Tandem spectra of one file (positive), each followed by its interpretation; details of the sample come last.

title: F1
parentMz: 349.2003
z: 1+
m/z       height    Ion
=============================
69.0342   0.23      C4H5O+
71.0498   0.28      C4H7O+
105.0701  0.47      C8H9+
131.0855  0.46      C10H11+
143.0854  0.28      C11H11+
145.1011  0.24      C11H13+
149.0595  0.22      C9H9O2+
171.1166  0.29      C13H15+
321.1688  0.23
349.2005  1.00      C20H29O5+ precursor
$$$$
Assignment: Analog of 7-hydroxy-1,4a-dimethyl-9-oxo-7-propan-2-yl-2,3,4,4b,5,6,10,10a-octahydrophenanthrene-1-carboxylic acid (CC(C)C1(O)C=C2C(=O)CC3C(C)(C(=O)O)CCCC3(C)C2CC1); mass difference +13.9793, +O -H2. (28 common, 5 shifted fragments) So [M+H]+ of C20H28O5. The scaffold is a hypothesis. CE 27.5.

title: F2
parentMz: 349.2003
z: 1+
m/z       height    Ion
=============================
69.0341   0.25      C4H5O+
71.0497   0.29      C4H7O+
91.0546   0.20      C7H7+
105.0701  0.49      C8H9+
131.0854  0.52      C10H11+
143.0852  0.28      C11H11+
145.1010  0.26      C11H13+
149.0594  0.20      C9H9O2+
171.1165  0.31      C13H15+
349.2003  1.00      C20H29O5+ precursor
$$$$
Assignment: Ion C20H29O5+, likely [M+H]+ of C20H28O5; structure open. Estimated probability 0.80. CE 27.5.

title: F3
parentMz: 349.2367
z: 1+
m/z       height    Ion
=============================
67.0549   0.34      C5H7+
79.0548   0.33      C6H7+
81.0704   0.37      C6H9+
91.0547   0.29      C7H7+
93.0703   0.38      C7H9+
95.0859   0.26      C7H11+
105.0701  0.34      C8H9+
133.1011  0.23      C10H13+
275.2002  1.00      C18H27O2+ (C3H6O2 lost)
349.2369  0.31      C21H33O4+ precursor
$$$$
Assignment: Composition C21H33O4+; not identified further. Estimated probability 1.00. CE 27.5.
Chance of each structure for C21H34O5 [M+H-H2O]+: CCC=CCC1C(=O)C=CC1CCCCCCCC(=O)OCC(O)CO, p=0.38 | not listed, p=0.62

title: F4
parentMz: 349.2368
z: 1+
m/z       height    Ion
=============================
79.0548   0.76      C6H7+
81.0704   0.66      C6H9+
91.0546   0.87      C7H7+
93.0702   0.66      C7H9+
105.0701  1.00      C8H9+
119.0856  0.84      C9H11+
145.1010  0.86      C11H13+
159.1167  0.62      C12H15+
257.1896  0.61      C18H25O+ (C3H8O3 lost)
349.2372  0.98      C21H33O4+ precursor
$$$$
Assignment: Composition C21H33O4+; not identified further. Estimated probability 1.00. CE 27.5.

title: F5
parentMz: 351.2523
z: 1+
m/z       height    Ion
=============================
67.0549   0.58      C5H7+
71.0862   0.59      C5H11+
79.0548   0.45      C6H7+
81.0704   0.61      C6H9+
93.0703   0.62      C7H9+
95.0859   0.40      C7H11+
99.0808   0.42      C6H11O+
135.1168  0.37      C10H15+
179.1428  1.00      C12H19O+
277.2157  0.39      C18H29O2+ (C3H6O2 lost)
$$$$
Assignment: Composition C21H35O4+; not identified further. Estimated probability 1.00. CE 27.5.

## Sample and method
Source given for the study: Dioscorea bulbifera
Acquired on: Q Exactive
Study: Reference metabolome of Dioscorea bulbifera, several tissues, redundant spectra removed
